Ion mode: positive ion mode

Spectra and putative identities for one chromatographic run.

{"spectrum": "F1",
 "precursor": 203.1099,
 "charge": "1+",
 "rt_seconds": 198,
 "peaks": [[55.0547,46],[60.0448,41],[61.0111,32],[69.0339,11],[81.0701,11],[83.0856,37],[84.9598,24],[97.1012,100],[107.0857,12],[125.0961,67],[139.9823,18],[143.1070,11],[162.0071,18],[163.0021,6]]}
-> Composition C10H19O2S+; not identified further.
Fragment ions: 55.0547 C4H7+ (loss of C6H12O2S) | 61.0111 C2H5S+ (loss of C8H14O2) | 69.0339 C4H5O+ (loss of C6H14OS) | 81.0701 C6H9+ (loss of C4H10O2S) | 83.0856 C6H11+ (loss of C4H8O2S) | 97.1012 C7H13+ (loss of C3H6O2S) | 107.0857 C8H11+ (loss of C2H8O2S) | 125.0961 C8H13O+ (loss of C2H6OS) | 143.1070 C8H15O2+ (loss of C2H4S)

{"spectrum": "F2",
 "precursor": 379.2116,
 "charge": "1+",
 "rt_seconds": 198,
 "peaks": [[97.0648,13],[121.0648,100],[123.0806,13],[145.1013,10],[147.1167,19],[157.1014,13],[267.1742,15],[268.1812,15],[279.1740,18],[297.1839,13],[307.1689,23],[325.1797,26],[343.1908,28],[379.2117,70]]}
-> C21H31O6+; most likely C21H30O6 as [M+H]+. No structure assigned. Class: Steroids and steroid derivatives.
Candidates for C21H30O6 [M+H]+, with the chance of each: CC12CCC(=O)C=C1CCC1C2C(O)CC2(C)C1CCC2(O)C(=O)C(O)O: 0.15 | 18-hydroxycortisol, CC12CCC(=O)C=C1CCC1C2C(O)CC2(CO)C1CCC2(O)C(=O)CO: 0.08 | CC12CCC(=O)C=C1CC(O)C1C2C(O)CC2(C)C1CCC2(O)C(=O)CO: 0.05 | CC12CCC(=O)C=C1CCC1C2C(O)CC23COC(O)(CO)C2(O)CCC13: 0.05 | CC12CCC(=O)C=C1CCC1C2C(O)CC2(C)C(O)(C(=O)CO)CCC12O: 0.04 | not listed: 0.63
Fragment ions: 97.0648 C6H9O+ | 121.0648 C8H9O+ | 123.0806 C8H11O+ | 145.1013 C11H13+ | 147.1167 C11H15+ | 157.1014 C12H13+ | 267.1742 C19H23O+ (loss of C2H8O5) | 268.1812 C19H24O+• | 279.1740 C20H23O+ (loss of CH8O5) | 297.1839 C20H25O2+ (loss of CH6O4) | 307.1689 C21H23O2+ (loss of H8O4) | 325.1797 C21H25O3+ (loss of 3 H2O) | 343.1908 C21H27O4+ (loss of 2 H2O) | 379.2117 C21H31O6+ precursor

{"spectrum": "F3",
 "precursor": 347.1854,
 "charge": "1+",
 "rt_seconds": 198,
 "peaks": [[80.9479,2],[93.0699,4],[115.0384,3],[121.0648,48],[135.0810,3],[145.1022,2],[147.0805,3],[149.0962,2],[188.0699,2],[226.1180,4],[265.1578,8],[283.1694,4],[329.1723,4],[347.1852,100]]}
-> Composition C20H27O5+; not identified further.
Fragment ions: 93.0699 C7H9+ | 115.0384 C5H7O3+ | 121.0648 C8H9O+ | 135.0810 C9H11O+ | 147.0805 C10H11O+ | 149.0962 C10H13O+ (loss of C10H14O4) | 265.1578 C19H21O+ (loss of CH6O4) | 283.1694 C19H23O2+ (loss of CH2O2 + H2O) | 347.1852 C20H27O5+ precursor

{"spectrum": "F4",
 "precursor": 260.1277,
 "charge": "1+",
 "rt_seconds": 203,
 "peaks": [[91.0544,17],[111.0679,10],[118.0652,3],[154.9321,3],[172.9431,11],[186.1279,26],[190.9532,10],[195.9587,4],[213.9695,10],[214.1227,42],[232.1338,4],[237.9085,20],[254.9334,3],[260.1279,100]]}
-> Composition C15H18NO3+; not identified further.
Fragment ions: 91.0544 C7H7+ (loss of C8H11NO3) | 118.0652 C8H8N+ (loss of C7H10O3) | 186.1279 C13H16N+ (loss of C2H2O3) | 214.1227 C14H16NO+ (loss of CH2O2) | 232.1338 C14H18NO2+ (loss of CO) | 260.1279 C15H18NO3+ precursor

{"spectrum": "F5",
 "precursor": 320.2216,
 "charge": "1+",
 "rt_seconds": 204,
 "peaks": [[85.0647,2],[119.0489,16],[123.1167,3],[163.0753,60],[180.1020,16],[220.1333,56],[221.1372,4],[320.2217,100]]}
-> C19H30NO3+; most likely C19H29NO3 as [M+H]+. No structure assigned. Class: Benzene and substituted derivatives.
Candidates for C19H29NO3 [M+H]+, with the chance of each: Cc1ccc(C(=O)OCCN2C(C)(C)CC(O)CC2(C)C)cc1 (in silico): 0.15 | not listed: 0.85
Fragment ions: 119.0489 C8H7O+ | 123.1167 C9H15+ (loss of C10H15NO3) | 163.0753 C10H11O2+ (loss of C9H19NO) | 180.1020 C10H14NO2+ (loss of C9H16O) | 220.1333 C13H18NO2+ (loss of C6H12O) | 320.2217 C19H30NO3+ precursor

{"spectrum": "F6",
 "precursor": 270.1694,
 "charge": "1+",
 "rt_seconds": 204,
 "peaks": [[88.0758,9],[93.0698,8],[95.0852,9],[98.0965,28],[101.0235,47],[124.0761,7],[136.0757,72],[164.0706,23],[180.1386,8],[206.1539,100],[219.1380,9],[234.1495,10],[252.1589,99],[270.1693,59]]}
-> C14H24NO4+; most likely C14H23NO4 as [M+H]+. No structure assigned.
Fragment ions: 88.0758 C4H10NO+ (loss of C10H14O3) | 93.0698 C7H9+ (loss of C7H15NO4) | 95.0852 C7H11+ (loss of C7H13NO4) | 98.0965 C6H12N+ (loss of C8H12O4) | 101.0235 C4H5O3+ (loss of C10H19NO) | 124.0761 C7H10NO+ (loss of C7H14O3) | 136.0757 C8H10NO+ (loss of C6H14O3) | 180.1386 C11H18NO+ (loss of C3H6O3) | 206.1539 C13H20NO+ (loss of CH2O2 + H2O) | 234.1495 C14H20NO2+ (loss of 2 H2O) | 252.1589 C14H22NO3+ (loss of H2O) | 270.1693 C14H24NO4+ precursor

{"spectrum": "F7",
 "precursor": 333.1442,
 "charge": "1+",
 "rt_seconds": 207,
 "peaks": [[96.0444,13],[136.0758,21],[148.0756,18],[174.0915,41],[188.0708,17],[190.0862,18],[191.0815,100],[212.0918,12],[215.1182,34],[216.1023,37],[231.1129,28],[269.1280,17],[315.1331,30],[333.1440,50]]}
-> C17H21N2O5+; most likely C17H20N2O5 as [M+H]+. No structure assigned.
Fragment ions: 96.0444 C5H6NO+ | 136.0758 C8H10NO+ (loss of C9H11NO4) | 148.0756 C9H10NO+ (loss of C8H11NO4) | 174.0915 C11H12NO+ (loss of C6H9NO4) | 188.0708 C11H10NO2+ (loss of C6H11NO3) | 190.0862 C11H12NO2+ (loss of C6H9NO3) | 191.0815 C10H11N2O2+ (loss of C7H10O3) | 212.0918 C10H14NO4+ (loss of C7H7NO) | 215.1182 C13H15N2O+ (loss of C4H6O4) | 216.1023 C13H14NO2+ (loss of C4H7NO3) | 231.1129 C13H15N2O2+ (loss of C4H6O3) | 269.1280 C16H17N2O2+ (loss of CH2O2 + H2O) | 315.1331 C17H19N2O4+ (loss of H2O) | 333.1440 C17H21N2O5+ precursor

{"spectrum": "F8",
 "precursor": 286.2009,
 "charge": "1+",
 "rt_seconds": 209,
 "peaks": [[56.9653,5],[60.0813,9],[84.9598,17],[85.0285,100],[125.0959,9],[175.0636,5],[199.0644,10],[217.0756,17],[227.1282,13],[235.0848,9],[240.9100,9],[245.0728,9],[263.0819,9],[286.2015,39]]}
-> Fragments are those of a acylcarnitine. Mass fits CAR 8:1, C15H27NO4, as [M+H]+.
Fragment ions: 60.0813 C3H10N+ | 85.0285 C4H5O2+ | 125.0959 C8H13O+ (loss of C7H15NO3) | 227.1282 C12H19O4+ (loss of C3H9N) | 286.2015 C15H28NO4+ precursor

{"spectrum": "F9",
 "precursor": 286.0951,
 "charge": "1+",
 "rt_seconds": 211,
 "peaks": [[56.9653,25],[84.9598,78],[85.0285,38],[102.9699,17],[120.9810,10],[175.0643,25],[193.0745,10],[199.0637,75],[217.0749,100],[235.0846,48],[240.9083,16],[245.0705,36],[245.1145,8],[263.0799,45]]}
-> Unknown.

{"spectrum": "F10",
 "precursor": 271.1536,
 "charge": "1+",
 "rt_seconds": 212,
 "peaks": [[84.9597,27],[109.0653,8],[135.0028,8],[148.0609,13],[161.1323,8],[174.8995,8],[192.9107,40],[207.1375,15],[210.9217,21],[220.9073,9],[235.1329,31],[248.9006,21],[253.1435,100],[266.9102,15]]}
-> C14H23O5+; most likely C14H22O5 as [M+H]+. No structure assigned.
Fragment ions: 109.0653 C7H9O+ (loss of C7H14O4) | 161.1323 C12H17+ (loss of C2H6O5) | 207.1375 C13H19O2+ (loss of CH2O2 + H2O) | 235.1329 C14H19O3+ (loss of 2 H2O) | 253.1435 C14H21O4+ (loss of H2O)

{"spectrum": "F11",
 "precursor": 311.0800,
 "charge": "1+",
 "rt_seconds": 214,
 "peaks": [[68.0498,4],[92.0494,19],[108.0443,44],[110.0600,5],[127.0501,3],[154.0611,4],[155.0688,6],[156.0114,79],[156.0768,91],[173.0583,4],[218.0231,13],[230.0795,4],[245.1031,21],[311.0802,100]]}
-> Sulfadimethoxine, C12H14N4O4S, [M+H]+, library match (level 2). SMILES COc1cc(NS(=O)(=O)c2ccc(N)cc2)nc(OC)n1 Alternative with the same formula: Sulfadoxine (COc1ncnc(NS(=O)(=O)c2ccc(N)cc2)c1OC). Belongs to Benzenoids > Benzene and substituted derivatives.
Fragment ions: 92.0494 C6H6N+ | 108.0443 C6H6NO+ | 110.0600 C6H8NO+ | 127.0501 C5H7N2O2+ (loss of C7H8N2O2S) | 154.0611 C6H8N3O2+ (loss of C6H7NO2S) | 156.0114 C6H6NO2S+ (loss of C6H9N3O2) | 156.0768 C6H10N3O2+ (loss of C6H5NO2S) | 218.0231 C6H8N3O4S+ (loss of C6H7N) | 245.1031 C12H13N4O2+ (loss of H2O2S) | 311.0802 C12H15N4O4S+ precursor

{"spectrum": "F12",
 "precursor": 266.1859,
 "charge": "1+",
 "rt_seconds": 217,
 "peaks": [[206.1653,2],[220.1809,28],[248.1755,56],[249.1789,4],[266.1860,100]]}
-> C14H24N3O2+; most likely C14H23N3O2 as [M+H]+. No structure assigned.
Fragment ions: 220.1809 C13H22N3+ (loss of CH2O2) | 248.1755 C14H22N3O+ (loss of H2O) | 266.1860 C14H24N3O2+ precursor

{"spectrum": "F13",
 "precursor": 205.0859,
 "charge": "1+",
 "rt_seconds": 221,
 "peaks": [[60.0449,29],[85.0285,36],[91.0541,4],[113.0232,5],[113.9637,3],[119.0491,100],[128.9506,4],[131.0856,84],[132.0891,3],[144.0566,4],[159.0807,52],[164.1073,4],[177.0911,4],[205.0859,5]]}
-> Composition C12H13O3+; not identified further.
Fragment ions: 85.0285 C4H5O2+ (loss of C8H8O) | 113.0232 C5H5O3+ (loss of C7H8) | 119.0491 C8H7O+ (loss of C4H6O2) | 131.0856 C10H11+ (loss of C2H2O3) | 159.0807 C11H11O+ (loss of CH2O2) | 177.0911 C11H13O2+ (loss of CO) | 205.0859 C12H13O3+ precursor

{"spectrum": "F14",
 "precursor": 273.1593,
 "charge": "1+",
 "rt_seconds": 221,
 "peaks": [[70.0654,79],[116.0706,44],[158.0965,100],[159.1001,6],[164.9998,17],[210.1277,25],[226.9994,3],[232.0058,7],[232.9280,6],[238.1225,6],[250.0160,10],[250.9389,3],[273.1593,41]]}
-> Best ion formula, uncertain: C16H21N2O2+.
Fragment ions: 70.0654 C4H8N+ | 116.0706 C5H10NO2+ (loss of C11H11N) | 158.0965 C11H12N+ (loss of C5H9NO2) | 210.1277 C15H16N+ (loss of CH5NO2) | 238.1225 C16H16NO+ (loss of H2O + NH3) | 273.1593 C16H21N2O2+ precursor

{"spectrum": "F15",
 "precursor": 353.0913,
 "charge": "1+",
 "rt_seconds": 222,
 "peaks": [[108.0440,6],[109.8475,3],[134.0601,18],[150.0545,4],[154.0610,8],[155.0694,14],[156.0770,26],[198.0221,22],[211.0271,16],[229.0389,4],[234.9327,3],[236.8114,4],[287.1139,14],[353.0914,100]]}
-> Level 3: C14H16N4O5S | [M+H]+ | N4-Acetylsulfadimethoxine or isomer | COc1cc(OC)nc(NS(=O)(=O)c2ccc(NC(C)=O)cc2)n1. Class: Benzene and substituted derivatives.
Fragment ions: 108.0440 C6H6NO+ | 134.0601 C8H8NO+ | 150.0545 C8H8NO2+ | 154.0610 C6H8N3O2+ (loss of C8H9NO3S) | 156.0770 C6H10N3O2+ (loss of C8H7NO3S) | 198.0221 C8H8NO3S+ (loss of C6H9N3O2) | 287.1139 C14H15N4O3+ (loss of H2O2S) | 353.0914 C14H17N4O5S+ precursor

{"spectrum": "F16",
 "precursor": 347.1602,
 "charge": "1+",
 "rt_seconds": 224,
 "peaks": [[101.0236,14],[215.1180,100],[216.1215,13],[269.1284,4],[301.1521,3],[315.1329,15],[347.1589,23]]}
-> C18H23N2O5+; most likely C18H22N2O5 as [M+H]+. No structure assigned.
Fragment ions: 101.0236 C4H5O3+ | 215.1180 C13H15N2O+ (loss of C5H8O4) | 315.1329 C17H19N2O4+ (loss of CH4O) | 347.1589 C18H23N2O5+ precursor

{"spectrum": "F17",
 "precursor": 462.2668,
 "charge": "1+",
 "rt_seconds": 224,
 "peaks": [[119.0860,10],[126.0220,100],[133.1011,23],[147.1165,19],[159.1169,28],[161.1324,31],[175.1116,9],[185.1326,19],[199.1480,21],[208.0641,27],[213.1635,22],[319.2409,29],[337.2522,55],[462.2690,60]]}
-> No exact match. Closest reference: taurohyocholic acid, CC(CCC(=O)NCCS(=O)(=O)O)C1CCC2C3C(O)C(O)C4CC(O)CCC4(C)C3CCC12C ([M+H-2H2O]+ 480.2778), shifted by -18.0106 (-H2O). That gives C26H40NO4S+. The scaffold is a hypothesis.
Fragment ions: 119.0860 C9H11+ | 126.0220 C2H8NO3S+ | 133.1011 C10H13+ | 147.1165 C11H15+ | 159.1169 C12H15+ | 161.1324 C12H17+ | 175.1116 C12H15O+ | 185.1326 C14H17+ | 199.1480 C15H19+ | 208.0641 C7H14NO4S+ | 213.1635 C16H21+ | 319.2409 C24H31+ (loss of C2H9NO4S) | 337.2522 C24H33O+ (loss of C2H7NO3S) | 462.2690 C26H40NO4S+ precursor

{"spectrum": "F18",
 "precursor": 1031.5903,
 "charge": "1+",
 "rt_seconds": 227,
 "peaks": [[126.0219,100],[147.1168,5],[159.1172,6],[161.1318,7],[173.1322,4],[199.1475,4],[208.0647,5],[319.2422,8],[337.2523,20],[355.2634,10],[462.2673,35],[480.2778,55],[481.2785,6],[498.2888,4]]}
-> Composition C52H91N2O14S2+; not identified further. Class: Steroids and steroid derivatives.
Candidates for C26H45NO7S [2M+H]+, with the chance of each: taurohyocholic acid, CC(CCC(=O)NCCS(=O)(=O)O)C1CCC2C3C(O)C(O)C4CC(O)CCC4(C)C3CCC12C: 0.30 | not listed: 0.70
Fragment ions: 126.0219 C2H8NO3S+ | 147.1168 C11H15+ | 159.1172 C12H15+ | 161.1318 C12H17+ | 199.1475 C15H19+ | 208.0647 C7H14NO4S+ | 355.2634 C24H35O2+ | 462.2673 C26H40NO4S+ | 480.2778 C26H42NO5S+

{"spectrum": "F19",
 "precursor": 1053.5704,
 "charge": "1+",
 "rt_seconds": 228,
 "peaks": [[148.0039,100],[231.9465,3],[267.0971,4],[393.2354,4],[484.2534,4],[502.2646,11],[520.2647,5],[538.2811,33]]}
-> Composition C52H90N2NaO14S2+; not identified further. Class: Steroids and steroid derivatives.
Candidates for C26H45NO7S [2M+Na]+, with the chance of each: taurohyocholic acid, CC(CCC(=O)NCCS(=O)(=O)O)C1CCC2C3C(O)C(O)C4CC(O)CCC4(C)C3CCC12C: 0.13 | Taurocholic acid, CC(CCC(=O)NCCS(=O)(=O)O)C1CCC2C3C(O)CC4CC(O)CCC4(C)C3CC(O)C12C: 0.07 | not listed: 0.80

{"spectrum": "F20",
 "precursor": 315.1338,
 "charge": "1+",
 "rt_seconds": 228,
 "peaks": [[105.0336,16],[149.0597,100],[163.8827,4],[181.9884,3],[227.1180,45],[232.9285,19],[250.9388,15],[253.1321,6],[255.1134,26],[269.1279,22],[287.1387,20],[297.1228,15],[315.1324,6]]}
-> Composition C17H19N2O4+; not identified further.
Fragment ions: 105.0336 C7H5O+ | 149.0597 C9H9O2+ (loss of C8H10N2O2) | 227.1180 C14H15N2O+ (loss of C3H4O3) | 255.1134 C15H15N2O2+ (loss of C2H4O2) | 269.1279 C16H17N2O2+ (loss of CH2O2) | 287.1387 C16H19N2O3+ (loss of CO) | 297.1228 C17H17N2O3+ (loss of H2O) | 315.1324 C17H19N2O4+ precursor

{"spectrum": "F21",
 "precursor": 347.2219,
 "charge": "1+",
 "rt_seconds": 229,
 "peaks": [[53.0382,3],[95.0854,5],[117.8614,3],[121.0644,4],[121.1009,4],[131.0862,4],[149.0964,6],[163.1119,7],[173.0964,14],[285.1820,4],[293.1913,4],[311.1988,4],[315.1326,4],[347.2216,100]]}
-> Composition C21H31O4+; not identified further.
Candidates for C21H30O4 [M+H]+, with the chance of each: UNII-5TTW07O3PA, CC12CCC(=O)C=C1CCC1C2C(=O)CC2(C)C(C(O)CO)CCC12: 0.28 | CC(=O)C1CCC2C3CC=C4CCC(O)C(O)C4(C)C3C(=O)CC12C: 0.07 | CCCCCc1cc(O)c2c(c1)OC(C)(C)C1(O)CCC(C)=CC21O: 0.05 | not listed: 0.60
Fragment ions: 53.0382 C4H5+ | 95.0854 C7H11+ | 121.0644 C8H9O+ | 121.1009 C9H13+ | 131.0862 C10H11+ | 149.0964 C10H13O+ (loss of C11H18O3) | 163.1119 C11H15O+ (loss of C10H16O3) | 173.0964 C12H13O+ (loss of C9H18O3) | 293.1913 C21H25O+ (loss of 3 H2O) | 347.2216 C21H31O4+ precursor

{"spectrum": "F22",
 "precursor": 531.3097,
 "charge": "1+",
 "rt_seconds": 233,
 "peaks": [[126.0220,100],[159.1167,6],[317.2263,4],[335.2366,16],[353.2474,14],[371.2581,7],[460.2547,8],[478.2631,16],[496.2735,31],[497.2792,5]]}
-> Best ion formula, uncertain: C26H47N2O7S+. Class: Steroids and steroid derivatives.
Candidates for C26H43NO7S [M+NH4]+, with the chance of each: CC(CCC(=O)NCCS(=O)(=O)O)C1CCC2C3C(=O)C(O)C4CC(O)CCC4(C)C3CCC12C (in silico): 0.14 | not listed: 0.86
Fragment ions: 126.0220 C2H8NO3S+ | 159.1167 C12H15+ | 371.2581 C24H35O3+ (loss of C2H12N2O4S) | 478.2631 C26H40NO5S+ (loss of 2 H2O + NH3) | 496.2735 C26H42NO6S+ (loss of H2O + NH3)

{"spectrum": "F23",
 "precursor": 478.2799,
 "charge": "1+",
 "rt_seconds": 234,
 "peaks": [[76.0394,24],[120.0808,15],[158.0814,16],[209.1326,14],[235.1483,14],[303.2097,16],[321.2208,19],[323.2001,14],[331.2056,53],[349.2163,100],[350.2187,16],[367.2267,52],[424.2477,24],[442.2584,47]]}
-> C26H40NO7+; most likely C26H39NO7 as [M+H]+. No structure assigned. Class: Steroids and steroid derivatives.
Fragment ions: 76.0394 C2H6NO2+ | 120.0808 C8H10N+ | 158.0814 C7H12NO3+ | 209.1326 C16H17+ | 235.1483 C18H19+ | 303.2097 C23H27+ (loss of C3H13NO7) | 321.2208 C23H29O+ (loss of C3H11NO6) | 331.2056 C24H27O+ (loss of C2H13NO6) | 349.2163 C24H29O2+ (loss of C2H11NO5) | 367.2267 C24H31O3+ (loss of C2H9NO4) | 424.2477 C26H34NO4+ (loss of 3 H2O) | 442.2584 C26H36NO5+ (loss of 2 H2O)

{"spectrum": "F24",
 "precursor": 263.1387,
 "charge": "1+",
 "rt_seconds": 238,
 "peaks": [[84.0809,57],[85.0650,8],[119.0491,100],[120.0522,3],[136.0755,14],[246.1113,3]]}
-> Precursor ion composition C14H19N2O3+; no structure assigned.
Fragment ions: 84.0809 C5H10N+ (loss of C9H9NO3) | 85.0650 C5H9O+ (loss of C9H10N2O2) | 119.0491 C8H7O+ (loss of C6H12N2O2) | 136.0755 C8H10NO+ (loss of C6H9NO2)

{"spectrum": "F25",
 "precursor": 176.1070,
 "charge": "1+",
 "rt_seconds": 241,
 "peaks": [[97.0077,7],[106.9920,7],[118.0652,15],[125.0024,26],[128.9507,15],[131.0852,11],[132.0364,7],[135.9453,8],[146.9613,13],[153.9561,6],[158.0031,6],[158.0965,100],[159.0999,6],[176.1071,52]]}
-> Composition C11H14NO+; not identified further.
Fragment ions: 118.0652 C8H8N+ (loss of C3H6O) | 131.0852 C10H11+ (loss of CH3NO) | 158.0965 C11H12N+ (loss of H2O) | 176.1071 C11H14NO+ precursor

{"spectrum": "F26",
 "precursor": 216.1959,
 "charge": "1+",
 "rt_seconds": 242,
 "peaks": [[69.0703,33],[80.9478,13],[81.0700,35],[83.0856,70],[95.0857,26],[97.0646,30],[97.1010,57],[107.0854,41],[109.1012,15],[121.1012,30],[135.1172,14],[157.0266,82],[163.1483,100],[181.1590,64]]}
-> Composition C12H26NO2+; not identified further.
Candidates for C12H25NO2 [M+H]+, with the chance of each: 12-hydroxydodecanamide, NC(=O)CCCCCCCCCCCO: 0.15 | 3-hydroxydodecanamide, CCCCCCCCCC(O)CC(N)=O: 0.07 | not listed: 0.78
Fragment ions: 69.0703 C5H9+ (loss of C7H17NO2) | 81.0700 C6H9+ (loss of C6H17NO2) | 83.0856 C6H11+ (loss of C6H15NO2) | 95.0857 C7H11+ (loss of C5H15NO2) | 97.0646 C6H9O+ (loss of C6H17NO) | 97.1010 C7H13+ (loss of C5H13NO2) | 107.0854 C8H11+ (loss of C4H15NO2) | 109.1012 C8H13+ (loss of C4H13NO2) | 121.1012 C9H13+ (loss of C3H13NO2) | 135.1172 C10H15+ (loss of C2H11NO2) | 163.1483 C12H19+ (loss of 2 H2O + NH3) | 181.1590 C12H21O+ (loss of H2O + NH3)

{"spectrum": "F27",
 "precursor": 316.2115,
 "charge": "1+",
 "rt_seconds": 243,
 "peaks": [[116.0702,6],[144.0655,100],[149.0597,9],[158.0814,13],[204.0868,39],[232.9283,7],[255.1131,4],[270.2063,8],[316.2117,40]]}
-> C16H30NO5+; most likely C16H29NO5 as [M+H]+. No structure assigned. Class: Carboxylic acids and derivatives.
Fragment ions: 116.0702 C5H10NO2+ | 144.0655 C6H10NO3+ (loss of C10H20O2) | 149.0597 C9H9O2+ (loss of C7H21NO3) | 158.0814 C7H12NO3+ (loss of C9H18O2) | 204.0868 C8H14NO5+ (loss of C8H16) | 270.2063 C15H28NO3+ (loss of CH2O2) | 316.2117 C16H30NO5+ precursor

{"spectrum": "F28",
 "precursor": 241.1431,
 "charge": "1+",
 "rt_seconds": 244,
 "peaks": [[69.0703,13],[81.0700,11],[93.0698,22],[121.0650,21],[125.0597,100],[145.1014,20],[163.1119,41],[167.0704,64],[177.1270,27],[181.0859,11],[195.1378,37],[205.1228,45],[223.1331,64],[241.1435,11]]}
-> C13H21O4+; most likely C13H20O4 as [M+H]+. No structure assigned.
Fragment ions: 69.0703 C5H9+ (loss of C8H12O4) | 81.0700 C6H9+ (loss of C7H12O4) | 93.0698 C7H9+ (loss of C6H12O4) | 121.0650 C8H9O+ (loss of C5H12O3) | 125.0597 C7H9O2+ (loss of C6H12O2) | 145.1014 C11H13+ (loss of C2H8O4) | 163.1119 C11H15O+ (loss of C2H6O3) | 167.0704 C9H11O3+ (loss of C4H10O) | 177.1270 C12H17O+ (loss of CH2O2 + H2O) | 181.0859 C10H13O3+ (loss of C3H8O) | 195.1378 C12H19O2+ (loss of CH2O2) | 205.1228 C13H17O2+ (loss of 2 H2O) | 223.1331 C13H19O3+ (loss of H2O) | 241.1435 C13H21O4+ precursor

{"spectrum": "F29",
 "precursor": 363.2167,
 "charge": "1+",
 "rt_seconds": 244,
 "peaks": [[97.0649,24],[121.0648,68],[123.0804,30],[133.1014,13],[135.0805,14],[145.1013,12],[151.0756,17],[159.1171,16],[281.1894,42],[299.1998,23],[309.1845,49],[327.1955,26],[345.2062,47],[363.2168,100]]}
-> C21H31O5+; most likely C21H30O5 as [M+H]+. No structure assigned. Class: Steroids and steroid derivatives.
Candidates for C21H30O5 [M+H]+, with the chance of each: Hydrocortisone, CC12CCC(=O)C=C1CCC1C2C(O)CC2(C)C1CCC2(O)C(=O)CO: 0.13 | 6-Hydroxycorticosterone, CC12CCC(=O)C=C1C(O)CC1C2C(O)CC2(C)C(C(=O)CO)CCC12: 0.07 | CC12CCC(=O)C=C1CCC1C2C(O)CC2(C=O)C(C(O)CO)CCC12: 0.06 | CC12CCC(=O)C=C1CCC1C2C(O)CC2(C)C(C(=O)C(O)O)CCC12: 0.05 | not listed: 0.69
Fragment ions: 97.0649 C6H9O+ | 121.0648 C8H9O+ | 123.0804 C8H11O+ | 133.1014 C10H13+ | 135.0805 C9H11O+ | 145.1013 C11H13+ | 151.0756 C9H11O2+ | 159.1171 C12H15+ | 281.1894 C20H25O+ (loss of CH6O4) | 299.1998 C20H27O2+ (loss of CH2O2 + H2O) | 309.1845 C21H25O2+ (loss of 3 H2O) | 327.1955 C21H27O3+ (loss of 2 H2O) | 345.2062 C21H29O4+ (loss of H2O) | 363.2168 C21H31O5+ precursor

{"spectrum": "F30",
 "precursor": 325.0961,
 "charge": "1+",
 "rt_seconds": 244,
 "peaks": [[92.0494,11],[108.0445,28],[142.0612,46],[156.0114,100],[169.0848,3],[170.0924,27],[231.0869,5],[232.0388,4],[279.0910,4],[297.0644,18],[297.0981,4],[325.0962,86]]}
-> C13H17N4O4S+; most likely C13H16N4O4S as [M+H]+. No structure assigned. Class: Benzene and substituted derivatives.
Candidates for C13H16N4O4S [M+H]+, with the chance of each: CCOc1nc(NS(=O)(=O)c2ccc(N)cc2)cc(OC)n1 (in silico): 0.09 | CCOc1cc(NS(=O)(=O)c2ccc(N)cc2)nc(OC)n1 (in silico): 0.05 | CCOc1cc(OC)nc(NS(=O)(=O)c2ccc(N)cc2)n1 (in silico): 0.03 | not listed: 0.83
Fragment ions: 92.0494 C6H6N+ | 108.0445 C6H6NO+ | 142.0612 C5H8N3O2+ (loss of C8H9NO2S) | 156.0114 C6H6NO2S+ (loss of C7H11N3O2) | 170.0924 C7H12N3O2+ (loss of C6H5NO2S) | 231.0869 C11H11N4O2+ (loss of C2H6O2S) | 297.0644 C11H13N4O4S+ (loss of C2H4) | 325.0962 C13H17N4O4S+ precursor
